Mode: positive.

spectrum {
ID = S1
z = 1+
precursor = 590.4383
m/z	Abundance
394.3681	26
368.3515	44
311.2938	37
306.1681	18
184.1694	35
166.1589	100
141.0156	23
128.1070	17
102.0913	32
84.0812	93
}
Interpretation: C33H61NNaO6+; most likely C33H61NO6 as [M+Na]+. No structure assigned. Likely class: Fatty Acyls. This ion alone may not settle the call. Confidence 0.91. It comes off at 5.5 min.
Peak formulas, by exact mass: m/z 84.0812 C5H10N+; m/z 102.0913 C5H12NO+; m/z 128.1070 C7H14NO+; m/z 141.0156 C4H6NaO4+; m/z 166.1589 C11H20N+; m/z 184.1694 C11H22NO+; m/z 306.1681 C15H25NNaO4+; m/z 394.3681 C25H48NO2+

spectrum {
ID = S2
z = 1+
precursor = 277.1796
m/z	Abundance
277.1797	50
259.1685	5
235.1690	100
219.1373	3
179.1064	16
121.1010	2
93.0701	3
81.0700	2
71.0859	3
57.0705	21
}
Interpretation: Composition C17H25O3+; not identified further. Confidence 0.99. It comes off at 5.5 min.
Peak formulas, by exact mass: m/z 57.0705 C4H9+; m/z 179.1064 C11H15O2+ (C6H10O lost); m/z 235.1690 C15H23O2+ (C2H2O lost); m/z 277.1797 precursor

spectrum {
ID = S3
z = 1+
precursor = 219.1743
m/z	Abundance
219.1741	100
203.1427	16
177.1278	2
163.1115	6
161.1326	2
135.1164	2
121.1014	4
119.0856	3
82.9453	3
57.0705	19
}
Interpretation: Composition C15H23O+; not identified further. Confidence 1.00. It comes off at 5.5 min.
Candidates, with the chance of each: 0.16 C=C1C=C(C(C)(C)C)C(=O)C(C(C)(C)C)=C1 as [M+H]+; 0.11 3,5-Di-tert-butyl-4-hydroxybenzyl alcohol, CC(C)(C)c1cc(CO)cc(C(C)(C)C)c1O as [M+H-H2O]+; 0.09 3,5-Di-tert-butylbenzaldehyde, CC(C)(C)c1cc(C=O)cc(C(C)(C)C)c1 as [M+H]+; 0.64 other
Peak formulas, by exact mass: m/z 57.0705 C4H9+; m/z 119.0856 C9H11+; m/z 121.1014 C9H13+ (C6H10O lost); m/z 135.1164 C10H15+ (C5H8O lost); m/z 161.1326 C12H17+ (C3H6O lost); m/z 163.1115 C11H15O+ (C4H8 lost); m/z 177.1278 C12H17O+ (C3H6 lost); m/z 203.1427 C14H19O+ (CH4 lost); m/z 219.1741 precursor

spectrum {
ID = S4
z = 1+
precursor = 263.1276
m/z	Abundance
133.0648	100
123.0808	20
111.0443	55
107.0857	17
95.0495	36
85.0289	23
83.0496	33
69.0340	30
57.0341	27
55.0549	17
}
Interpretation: Composition C15H19O4+; not identified further. Confidence 1.00. It comes off at 5.6 min.
Peak formulas, by exact mass: m/z 55.0549 C4H7+; m/z 57.0341 C3H5O+; m/z 69.0340 C4H5O+; m/z 83.0496 C5H7O+; m/z 85.0289 C4H5O2+; m/z 95.0495 C6H7O+; m/z 107.0857 C8H11+; m/z 111.0443 C6H7O2+; m/z 123.0808 C8H11O+; m/z 133.0648 C9H9O+

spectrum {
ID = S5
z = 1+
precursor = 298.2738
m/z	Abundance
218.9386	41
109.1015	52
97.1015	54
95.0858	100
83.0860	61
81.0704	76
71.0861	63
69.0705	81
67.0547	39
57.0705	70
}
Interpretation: Composition C18H36NO2+; not identified further. Confidence 1.00. It comes off at 5.6 min.
Peak formulas, by exact mass: m/z 57.0705 C4H9+; m/z 67.0547 C5H7+; m/z 69.0705 C5H9+; m/z 71.0861 C5H11+; m/z 81.0704 C6H9+; m/z 83.0860 C6H11+; m/z 95.0858 C7H11+; m/z 97.1015 C7H13+; m/z 109.1015 C8H13+

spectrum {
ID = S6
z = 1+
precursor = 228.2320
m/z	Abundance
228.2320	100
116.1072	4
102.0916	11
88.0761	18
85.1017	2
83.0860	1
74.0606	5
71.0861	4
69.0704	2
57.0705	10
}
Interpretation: [M+H]+ of C14H29NO: Tetradecanamide, CCCCCCCCCCCCCC(N)=O, or an isomer much like it. Likely class: Fatty Acyls. Confidence 0.93. It comes off at 5.6 min.
Candidates for C14H29NO [M+H]+, with the chance of each: 0.93 Tetradecanamide, CCCCCCCCCCCCCC(N)=O; 0.07 other
Peak formulas, by exact mass: m/z 57.0705 C4H9+; m/z 69.0704 C5H9+; m/z 71.0861 C5H11+; m/z 74.0606 C3H8NO+; m/z 83.0860 C6H11+; m/z 85.1017 C6H13+; m/z 88.0761 C4H10NO+; m/z 102.0916 C5H12NO+; m/z 116.1072 C6H14NO+; m/z 228.2320 precursor

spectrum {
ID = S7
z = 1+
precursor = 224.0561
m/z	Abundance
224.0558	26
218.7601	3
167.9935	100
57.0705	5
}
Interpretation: C11H14NS2+; most likely C11H13NS2 as [M+H]+. No structure assigned. Likely class: Benzothiazoles. Confidence 0.94. It comes off at 5.7 min.
Candidates for C11H13NS2 [M+H]+, with the chance of each: 0.24 Butylcaptax, CCCCSc1nc2ccccc2s1; 0.07 2-tert-butylsulfanyl-1,3-benzothiazole, CC(C)(C)Sc1nc2ccccc2s1; 0.05 2-(2-methylpropylsulfanyl)-1,3-benzothiazole, CC(C)CSc1nc2ccccc2s1; 0.64 other
Peak formulas, by exact mass: m/z 57.0705 C4H9+; m/z 167.9935 C7H6NS2+ (C4H8 lost); m/z 224.0558 precursor

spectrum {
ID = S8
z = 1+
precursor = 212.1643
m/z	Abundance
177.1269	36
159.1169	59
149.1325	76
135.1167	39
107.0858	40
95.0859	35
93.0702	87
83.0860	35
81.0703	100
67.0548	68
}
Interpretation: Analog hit: Dodecanedioic acid | O=C(O)CCCCCCCCCCC(=O)O | [M+H-H2O]+ | delta -0.9840 | +HN -O. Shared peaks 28, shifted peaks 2. That gives C12H22NO2+. Most simply O replaced by NH (such as acid to amide), position undetermined. The scaffold is a hypothesis. It comes off at 5.7 min.
Peak formulas, by exact mass: m/z 67.0548 C5H7+; m/z 81.0703 C6H9+; m/z 83.0860 C6H11+; m/z 93.0702 C7H9+; m/z 95.0859 C7H11+; m/z 107.0858 C8H11+; m/z 135.1167 C10H15+ (C2H7NO2 lost); m/z 149.1325 C11H17+ (CH5NO2 lost); m/z 159.1169 C12H15+ (2 H2O + NH3 lost)

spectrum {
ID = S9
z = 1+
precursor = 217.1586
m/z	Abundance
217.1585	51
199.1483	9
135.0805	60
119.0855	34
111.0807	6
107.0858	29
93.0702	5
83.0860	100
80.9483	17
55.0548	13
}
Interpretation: C15H21O+; most likely C15H20O as [M+H]+. No structure assigned. Confidence 0.94. It comes off at 5.7 min.
Peak formulas, by exact mass: m/z 55.0548 C4H7+; m/z 83.0860 C6H11+; m/z 93.0702 C7H9+; m/z 107.0858 C8H11+; m/z 111.0807 C7H11O+; m/z 119.0855 C9H11+ (C6H10O lost); m/z 135.0805 C9H11O+ (C6H10 lost); m/z 199.1483 C15H19+ (H2O lost); m/z 217.1585 precursor

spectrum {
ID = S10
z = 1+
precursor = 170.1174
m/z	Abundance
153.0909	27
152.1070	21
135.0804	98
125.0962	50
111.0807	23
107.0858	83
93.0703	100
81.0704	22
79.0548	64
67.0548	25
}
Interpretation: Composition C9H16NO2+; not identified further. Confidence 1.00. It comes off at 5.7 min.
Peak formulas, by exact mass: m/z 67.0548 C5H7+; m/z 79.0548 C6H7+ (C3H9NO2 lost); m/z 81.0704 C6H9+ (C3H7NO2 lost); m/z 93.0703 C7H9+ (C2H7NO2 lost); m/z 107.0858 C8H11+ (CH5NO2 lost); m/z 111.0807 C7H11O+ (C2H5NO lost); m/z 125.0962 C8H13O+ (CH3NO lost); m/z 135.0804 C9H11O+ (H2O + NH3 lost); m/z 152.1070 C9H14NO+ (H2O lost); m/z 153.0909 C9H13O2+ (NH3 lost)

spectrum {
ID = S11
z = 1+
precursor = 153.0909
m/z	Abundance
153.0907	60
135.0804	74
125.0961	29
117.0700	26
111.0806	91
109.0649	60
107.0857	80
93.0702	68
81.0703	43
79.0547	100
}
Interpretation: Composition C9H13O2+; not identified further. Confidence 1.00. It comes off at 5.7 min.
Peak formulas, by exact mass: m/z 79.0547 C6H7+ (C3H6O2 lost); m/z 81.0703 C6H9+ (C3H4O2 lost); m/z 93.0702 C7H9+ (C2H4O2 lost); m/z 107.0857 C8H11+ (CH2O2 lost); m/z 109.0649 C7H9O+ (C2H4O lost); m/z 111.0806 C7H11O+ (C2H2O lost); m/z 117.0700 C9H9+ (2 H2O lost); m/z 125.0961 C8H13O+ (CO lost); m/z 135.0804 C9H11O+ (H2O lost); m/z 153.0907 precursor

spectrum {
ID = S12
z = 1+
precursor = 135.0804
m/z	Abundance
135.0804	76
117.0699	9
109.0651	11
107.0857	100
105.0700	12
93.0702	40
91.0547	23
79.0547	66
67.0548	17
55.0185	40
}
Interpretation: Composition C9H11O+; not identified further. Confidence 1.00. Possibly an in-source product of S9. It comes off at 5.7 min.
Peak formulas, by exact mass: m/z 55.0185 C3H3O+ (C6H8 lost); m/z 67.0548 C5H7+ (C4H4O lost); m/z 79.0547 C6H7+ (C3H4O lost); m/z 91.0547 C7H7+ (C2H4O lost); m/z 93.0702 C7H9+ (C2H2O lost); m/z 105.0700 C8H9+ (CH2O lost); m/z 107.0857 C8H11+ (CO lost); m/z 109.0651 C7H9O+ (C2H2 lost); m/z 117.0699 C9H9+ (H2O lost); m/z 135.0804 precursor

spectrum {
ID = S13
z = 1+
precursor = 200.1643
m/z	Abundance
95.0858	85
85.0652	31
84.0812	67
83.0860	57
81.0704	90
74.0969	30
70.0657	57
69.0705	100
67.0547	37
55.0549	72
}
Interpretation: Composition C11H22NO2+; not identified further. Confidence 0.99. It comes off at 5.7 min.
Peak formulas, by exact mass: m/z 55.0549 C4H7+; m/z 67.0547 C5H7+; m/z 69.0705 C5H9+; m/z 81.0704 C6H9+; m/z 83.0860 C6H11+; m/z 85.0652 C5H9O+; m/z 95.0858 C7H11+

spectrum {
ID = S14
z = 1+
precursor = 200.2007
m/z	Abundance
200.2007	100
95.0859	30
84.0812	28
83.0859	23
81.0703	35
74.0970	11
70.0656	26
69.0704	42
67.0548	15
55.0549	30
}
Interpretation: C12H26NO+; most likely C12H25NO as [M+H]+. No structure assigned. Confidence 0.88. It comes off at 5.7 min.
Candidates for C12H25NO [M+H]+, with the chance of each: 0.16 2-aminododec-3-en-1-ol, CCCCCCCCC=CC(N)CO; 0.08 1-aminododecan-2-one, CCCCCCCCCCC(=O)CN; 0.76 other
Peak formulas, by exact mass: m/z 55.0549 C4H7+; m/z 67.0548 C5H7+; m/z 69.0704 C5H9+; m/z 70.0656 C4H8N+; m/z 74.0970 C4H12N+; m/z 81.0703 C6H9+; m/z 83.0859 C6H11+; m/z 84.0812 C5H10N+; m/z 95.0859 C7H11+; m/z 200.2007 precursor

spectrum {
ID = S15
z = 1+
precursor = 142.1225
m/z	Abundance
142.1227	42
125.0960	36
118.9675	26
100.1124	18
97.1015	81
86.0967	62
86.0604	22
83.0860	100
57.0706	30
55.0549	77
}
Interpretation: Composition C8H16NO+; not identified further. Confidence 0.99. It comes off at 5.7 min.
Peak formulas, by exact mass: m/z 55.0549 C4H7+ (C4H9NO lost); m/z 57.0706 C4H9+ (C4H7NO lost); m/z 83.0860 C6H11+ (C2H5NO lost); m/z 86.0604 C4H8NO+ (C4H8 lost); m/z 86.0967 C5H12N+ (C3H4O lost); m/z 97.1015 C7H13+ (CH3NO lost); m/z 100.1124 C6H14N+ (C2H2O lost); m/z 125.0960 C8H13O+ (NH3 lost); m/z 142.1227 precursor

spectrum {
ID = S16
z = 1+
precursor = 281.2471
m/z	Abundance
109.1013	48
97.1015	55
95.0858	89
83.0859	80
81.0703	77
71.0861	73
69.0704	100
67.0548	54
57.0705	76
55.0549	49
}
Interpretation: Composition C18H33O2+; not identified further. Likely class: Fatty Acyls. Confidence 1.00. It comes off at 5.7 min.
Peak formulas, by exact mass: m/z 55.0549 C4H7+; m/z 57.0705 C4H9+; m/z 67.0548 C5H7+; m/z 69.0704 C5H9+; m/z 71.0861 C5H11+; m/z 81.0703 C6H9+; m/z 83.0859 C6H11+; m/z 95.0858 C7H11+; m/z 97.1015 C7H13+; m/z 109.1013 C8H13+

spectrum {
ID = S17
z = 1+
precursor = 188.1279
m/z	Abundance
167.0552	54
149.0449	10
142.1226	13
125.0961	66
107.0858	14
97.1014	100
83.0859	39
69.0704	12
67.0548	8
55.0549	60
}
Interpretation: C9H18NO3+; most likely C9H17NO3 as [M+H]+. No structure assigned. Confidence 0.92. It comes off at 5.7 min.
Peak formulas, by exact mass: m/z 55.0549 C4H7+; m/z 67.0548 C5H7+; m/z 69.0704 C5H9+; m/z 83.0859 C6H11+; m/z 97.1014 C7H13+ (C2H5NO3 lost); m/z 107.0858 C8H11+ (CH7NO3 lost); m/z 125.0961 C8H13O+ (CH5NO2 lost); m/z 142.1226 C8H16NO+ (CH2O2 lost)

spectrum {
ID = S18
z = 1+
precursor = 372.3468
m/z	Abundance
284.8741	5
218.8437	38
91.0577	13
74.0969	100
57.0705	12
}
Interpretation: Composition C22H46NO3+; not identified further. Confidence 0.96. It comes off at 5.8 min.
Peak formulas, by exact mass: m/z 57.0705 C4H9+; m/z 74.0969 C4H12N+

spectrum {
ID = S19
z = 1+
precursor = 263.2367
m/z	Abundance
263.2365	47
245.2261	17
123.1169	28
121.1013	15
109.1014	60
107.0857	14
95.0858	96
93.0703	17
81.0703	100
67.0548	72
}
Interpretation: Composition C18H31O+; not identified further. Likely class: Fatty Acyls. Confidence 1.00. It comes off at 5.8 min.
Peak formulas, by exact mass: m/z 67.0548 C5H7+; m/z 81.0703 C6H9+; m/z 93.0703 C7H9+; m/z 95.0858 C7H11+; m/z 107.0857 C8H11+; m/z 109.1014 C8H13+; m/z 121.1013 C9H13+; m/z 123.1169 C9H15+; m/z 245.2261 C18H29+ (H2O lost); m/z 263.2365 precursor

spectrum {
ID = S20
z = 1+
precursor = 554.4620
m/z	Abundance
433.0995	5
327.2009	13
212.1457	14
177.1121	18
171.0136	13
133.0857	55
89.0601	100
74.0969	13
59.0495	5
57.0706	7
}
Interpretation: C29H64NO8+; most likely C29H60O8 as [M+NH4]+. No structure assigned. Confidence 0.95. It comes off at 5.8 min.
Candidates for C29H60O8 [M+NH4]+, with the chance of each: 0.24 CCCCCCCCCCCCCCCOCCOCCOCCOCCOCCOCCOCCO; 0.06 CCCCCCCCCCCCCC(C)OCCOCCOCCOCCOCCOCCOCCO (in silico); 0.70 other
Peak formulas, by exact mass: m/z 57.0706 C4H9+; m/z 59.0495 C3H7O+; m/z 171.0136 C3H7O8+; m/z 327.2009 C14H31O8+

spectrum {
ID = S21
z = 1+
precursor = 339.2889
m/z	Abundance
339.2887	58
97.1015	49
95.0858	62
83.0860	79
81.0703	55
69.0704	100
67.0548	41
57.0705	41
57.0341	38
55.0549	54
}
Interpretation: Composition C21H39O3+; not identified further. Likely class: Glycerolipids. Confidence 1.00. It comes off at 5.8 min.
Peak formulas, by exact mass: m/z 55.0549 C4H7+; m/z 57.0341 C3H5O+; m/z 57.0705 C4H9+; m/z 67.0548 C5H7+; m/z 69.0704 C5H9+; m/z 81.0703 C6H9+; m/z 83.0860 C6H11+; m/z 95.0858 C7H11+; m/z 97.1015 C7H13+; m/z 339.2887 precursor

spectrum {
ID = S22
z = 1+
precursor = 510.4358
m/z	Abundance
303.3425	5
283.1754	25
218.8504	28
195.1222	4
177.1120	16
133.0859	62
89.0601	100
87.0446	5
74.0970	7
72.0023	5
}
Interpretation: C27H60NO7+; most likely C27H56O7 as [M+NH4]+. No structure assigned. Confidence 0.93. It comes off at 5.8 min.
Candidates for C27H56O7 [M+NH4]+, with the chance of each: 0.36 CCCCCCCCCCCCCCCOCCOCCOCCOCCOCCOCCO; 0.07 CCCCCCCCCCCCCC(C)OCCOCCOCCOCCOCCOCCO (in silico); 0.57 other
Peak formulas, by exact mass: m/z 87.0446 C4H7O2+; m/z 283.1754 C12H27O7+

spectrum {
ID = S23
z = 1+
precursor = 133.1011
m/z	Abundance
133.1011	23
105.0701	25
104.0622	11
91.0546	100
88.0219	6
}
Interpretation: Composition C10H13+; not identified further. Confidence 0.99. It comes off at 5.8 min.
Peak formulas, by exact mass: m/z 91.0546 C7H7+ (C3H6 lost); m/z 104.0622 C8H8+•; m/z 105.0701 C8H9+ (C2H4 lost); m/z 133.1011 precursor

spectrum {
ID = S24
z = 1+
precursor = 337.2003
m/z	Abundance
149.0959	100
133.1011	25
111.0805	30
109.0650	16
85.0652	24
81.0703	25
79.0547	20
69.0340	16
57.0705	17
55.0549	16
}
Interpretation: C19H29O5+; most likely C19H28O5 as [M+H]+. No structure assigned. Confidence 0.93. It comes off at 5.8 min.
Peak formulas, by exact mass: m/z 55.0549 C4H7+; m/z 57.0705 C4H9+; m/z 69.0340 C4H5O+; m/z 79.0547 C6H7+; m/z 81.0703 C6H9+; m/z 85.0652 C5H9O+; m/z 109.0650 C7H9O+; m/z 111.0805 C7H11O+; m/z 133.1011 C10H13+; m/z 149.0959 C10H13O+

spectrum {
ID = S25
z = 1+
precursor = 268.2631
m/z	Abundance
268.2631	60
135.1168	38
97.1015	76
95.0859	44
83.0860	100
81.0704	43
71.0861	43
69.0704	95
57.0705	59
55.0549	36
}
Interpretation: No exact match. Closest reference: FA 18:1 amide ([M+H]+ 282.2791), shifted by -14.0157 (-CH2). 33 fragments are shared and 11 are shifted. That gives C17H33NO ([M+H]+). Most simply one CH2 fewer (demethylated form or lower homolog), position undetermined. It comes off at 5.8 min.
Peak formulas, by exact mass: m/z 55.0549 C4H7+; m/z 57.0705 C4H9+; m/z 69.0704 C5H9+; m/z 71.0861 C5H11+; m/z 81.0704 C6H9+; m/z 83.0860 C6H11+; m/z 95.0859 C7H11+; m/z 97.1015 C7H13+; m/z 135.1168 C10H15+; m/z 268.2631 precursor

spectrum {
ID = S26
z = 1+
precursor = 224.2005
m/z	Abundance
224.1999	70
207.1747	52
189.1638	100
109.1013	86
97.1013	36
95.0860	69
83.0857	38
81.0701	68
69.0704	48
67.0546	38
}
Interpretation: Composition C14H26NO+; not identified further. Confidence 0.98. It comes off at 5.9 min.
Peak formulas, by exact mass: m/z 67.0546 C5H7+; m/z 69.0704 C5H9+; m/z 81.0701 C6H9+; m/z 83.0857 C6H11+; m/z 95.0860 C7H11+; m/z 97.1013 C7H13+; m/z 109.1013 C8H13+; m/z 189.1638 C14H21+ (H2O + NH3 lost); m/z 207.1747 C14H23O+ (NH3 lost); m/z 224.1999 precursor

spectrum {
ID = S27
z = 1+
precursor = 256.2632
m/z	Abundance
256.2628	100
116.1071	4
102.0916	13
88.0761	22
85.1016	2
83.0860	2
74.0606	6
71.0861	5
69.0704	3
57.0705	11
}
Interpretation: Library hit: Palmitamide; C16H33NO; [M+H]+; CCCCCCCCCCCCCCCC(N)=O. Lipid shorthand: FA 16:0 amide. The spectrum does not place double bonds or branches. Class: Lipids and lipid-like molecules / Fatty Acyls. It comes off at 5.9 min.
Peak formulas, by exact mass: m/z 57.0705 C4H9+; m/z 69.0704 C5H9+; m/z 71.0861 C5H11+; m/z 74.0606 C3H8NO+; m/z 83.0860 C6H11+; m/z 85.1016 C6H13+; m/z 88.0761 C4H10NO+; m/z 102.0916 C5H12NO+; m/z 116.1071 C6H14NO+; m/z 256.2628 precursor

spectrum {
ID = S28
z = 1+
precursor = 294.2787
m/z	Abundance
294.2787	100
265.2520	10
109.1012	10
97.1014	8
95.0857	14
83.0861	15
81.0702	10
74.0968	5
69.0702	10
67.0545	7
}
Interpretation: Composition C19H36NO+; not identified further. Confidence 1.00. It comes off at 5.9 min.
Peak formulas, by exact mass: m/z 67.0545 C5H7+; m/z 69.0702 C5H9+; m/z 74.0968 C4H12N+; m/z 81.0702 C6H9+; m/z 83.0861 C6H11+; m/z 95.0857 C7H11+; m/z 97.1014 C7H13+; m/z 109.1012 C8H13+; m/z 294.2787 precursor

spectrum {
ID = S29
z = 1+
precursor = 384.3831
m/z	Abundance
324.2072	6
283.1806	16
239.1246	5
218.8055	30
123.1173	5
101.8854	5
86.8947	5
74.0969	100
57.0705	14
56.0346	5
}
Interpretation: Composition C24H50NO2+; not identified further. Confidence 0.97. It comes off at 5.9 min.
Peak formulas, by exact mass: m/z 57.0705 C4H9+; m/z 74.0969 C4H12N+; m/z 123.1173 C9H15+

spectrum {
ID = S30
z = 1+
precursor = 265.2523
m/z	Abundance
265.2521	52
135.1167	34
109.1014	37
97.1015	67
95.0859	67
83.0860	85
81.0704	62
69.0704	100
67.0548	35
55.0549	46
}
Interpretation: Composition C18H33O+; not identified further. Likely class: Fatty Acyls. Confidence 1.00. It comes off at 5.9 min.
Peak formulas, by exact mass: m/z 55.0549 C4H7+; m/z 67.0548 C5H7+; m/z 69.0704 C5H9+; m/z 81.0704 C6H9+; m/z 83.0860 C6H11+; m/z 95.0859 C7H11+; m/z 97.1015 C7H13+; m/z 109.1014 C8H13+; m/z 135.1167 C10H15+; m/z 265.2521 precursor

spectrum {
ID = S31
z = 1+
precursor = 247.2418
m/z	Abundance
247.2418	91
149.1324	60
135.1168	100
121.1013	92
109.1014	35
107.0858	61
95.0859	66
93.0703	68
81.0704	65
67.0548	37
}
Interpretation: Composition C18H31+; not identified further. Confidence 1.00. It comes off at 5.9 min.
Peak formulas, by exact mass: m/z 67.0548 C5H7+; m/z 81.0704 C6H9+; m/z 93.0703 C7H9+; m/z 95.0859 C7H11+; m/z 107.0858 C8H11+; m/z 109.1014 C8H13+; m/z 121.1013 C9H13+; m/z 135.1168 C10H15+; m/z 149.1324 C11H17+ (C7H14 lost); m/z 247.2418 precursor

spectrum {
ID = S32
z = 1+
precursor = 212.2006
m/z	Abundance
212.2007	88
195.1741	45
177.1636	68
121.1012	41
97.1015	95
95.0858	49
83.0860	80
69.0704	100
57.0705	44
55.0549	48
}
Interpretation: Composition C13H26NO+; not identified further. Confidence 1.00. It comes off at 5.9 min.
Peak formulas, by exact mass: m/z 55.0549 C4H7+; m/z 57.0705 C4H9+; m/z 69.0704 C5H9+; m/z 83.0860 C6H11+; m/z 95.0858 C7H11+; m/z 97.1015 C7H13+; m/z 177.1636 C13H21+ (H2O + NH3 lost); m/z 195.1741 C13H23O+ (NH3 lost); m/z 212.2007 precursor

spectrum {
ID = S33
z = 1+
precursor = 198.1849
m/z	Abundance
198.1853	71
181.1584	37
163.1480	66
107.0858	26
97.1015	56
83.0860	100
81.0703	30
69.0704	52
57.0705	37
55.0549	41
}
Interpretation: Composition C12H24NO+; not identified further. Likely class: Fatty Acyls. Confidence 1.00. It comes off at 5.9 min.
Candidates for C12H25NO2 [M+H-H2O]+, with the chance of each: 0.07 3-hydroxydodecanamide, CCCCCCCCCC(O)CC(N)=O; 0.03 CCCCCCC(O)CCCCC(N)=O (in silico); 0.90 other
Peak formulas, by exact mass: m/z 55.0549 C4H7+; m/z 57.0705 C4H9+; m/z 69.0704 C5H9+; m/z 81.0703 C6H9+; m/z 83.0860 C6H11+; m/z 97.1015 C7H13+; m/z 107.0858 C8H11+ (C4H13NO lost); m/z 163.1480 C12H19+ (H2O + NH3 lost); m/z 181.1584 C12H21O+ (NH3 lost); m/z 198.1853 precursor

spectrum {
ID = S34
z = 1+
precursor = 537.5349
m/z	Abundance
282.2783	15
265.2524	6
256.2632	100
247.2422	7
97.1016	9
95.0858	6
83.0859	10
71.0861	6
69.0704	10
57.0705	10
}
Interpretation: Composition C34H69N2O2+; not identified further. Likely class: Fatty Acyls. Confidence 0.90. It comes off at 5.9 min.
Peak formulas, by exact mass: m/z 57.0705 C4H9+; m/z 69.0704 C5H9+; m/z 71.0861 C5H11+; m/z 83.0859 C6H11+; m/z 95.0858 C7H11+; m/z 97.1016 C7H13+; m/z 247.2422 C18H31+; m/z 256.2632 C16H34NO+; m/z 265.2524 C18H33O+

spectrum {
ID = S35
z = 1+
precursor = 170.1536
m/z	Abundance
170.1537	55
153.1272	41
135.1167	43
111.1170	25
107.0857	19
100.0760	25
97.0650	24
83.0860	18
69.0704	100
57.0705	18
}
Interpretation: Composition C10H20NO+; not identified further. Confidence 1.00. It comes off at 5.9 min.
Peak formulas, by exact mass: m/z 57.0705 C4H9+; m/z 69.0704 C5H9+; m/z 83.0860 C6H11+ (C4H9NO lost); m/z 97.0650 C6H9O+ (C4H11N lost); m/z 100.0760 C5H10NO+ (C5H10 lost); m/z 107.0857 C8H11+ (C2H9NO lost); m/z 111.1170 C8H15+ (C2H5NO lost); m/z 135.1167 C10H15+ (H2O + NH3 lost); m/z 153.1272 C10H17O+ (NH3 lost); m/z 170.1537 precursor

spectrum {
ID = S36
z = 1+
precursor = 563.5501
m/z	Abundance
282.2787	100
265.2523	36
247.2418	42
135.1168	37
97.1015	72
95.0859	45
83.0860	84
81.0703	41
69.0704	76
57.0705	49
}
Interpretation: Composition C36H71N2O2+; not identified further. Likely class: Fatty Acyls. Confidence 1.00. It comes off at 6.0 min.
Peak formulas, by exact mass: m/z 57.0705 C4H9+; m/z 69.0704 C5H9+; m/z 81.0703 C6H9+; m/z 83.0860 C6H11+; m/z 95.0859 C7H11+; m/z 97.1015 C7H13+; m/z 135.1168 C10H15+; m/z 247.2418 C18H31+; m/z 265.2523 C18H33O+; m/z 282.2787 C18H36NO+

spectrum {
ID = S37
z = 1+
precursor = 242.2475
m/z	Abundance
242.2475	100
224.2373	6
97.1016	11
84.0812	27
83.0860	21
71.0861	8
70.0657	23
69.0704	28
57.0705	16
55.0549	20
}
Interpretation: C15H32NO+; most likely C15H31NO as [M+H]+. No structure assigned. Confidence 0.93. It comes off at 6.0 min.
Peak formulas, by exact mass: m/z 55.0549 C4H7+; m/z 57.0705 C4H9+; m/z 69.0704 C5H9+; m/z 70.0657 C4H8N+; m/z 71.0861 C5H11+; m/z 83.0860 C6H11+; m/z 84.0812 C5H10N+; m/z 97.1016 C7H13+; m/z 224.2373 C15H30N+ (H2O lost); m/z 242.2475 precursor

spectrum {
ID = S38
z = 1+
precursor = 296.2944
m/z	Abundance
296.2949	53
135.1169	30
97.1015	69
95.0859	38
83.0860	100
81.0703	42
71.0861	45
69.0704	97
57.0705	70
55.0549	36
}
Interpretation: Composition C19H38NO+; not identified further. Likely class: Fatty Acyls. Confidence 1.00. It comes off at 6.1 min.
Peak formulas, by exact mass: m/z 55.0549 C4H7+; m/z 57.0705 C4H9+; m/z 69.0704 C5H9+; m/z 71.0861 C5H11+; m/z 81.0703 C6H9+; m/z 83.0860 C6H11+; m/z 95.0859 C7H11+; m/z 97.1015 C7H13+; m/z 135.1169 C10H15+; m/z 296.2949 precursor

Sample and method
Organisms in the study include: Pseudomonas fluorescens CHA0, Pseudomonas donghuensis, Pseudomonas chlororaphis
MS platform: Q Exactive HF
Preparation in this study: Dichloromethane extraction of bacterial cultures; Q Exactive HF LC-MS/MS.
Extract: dichloromethane
Project: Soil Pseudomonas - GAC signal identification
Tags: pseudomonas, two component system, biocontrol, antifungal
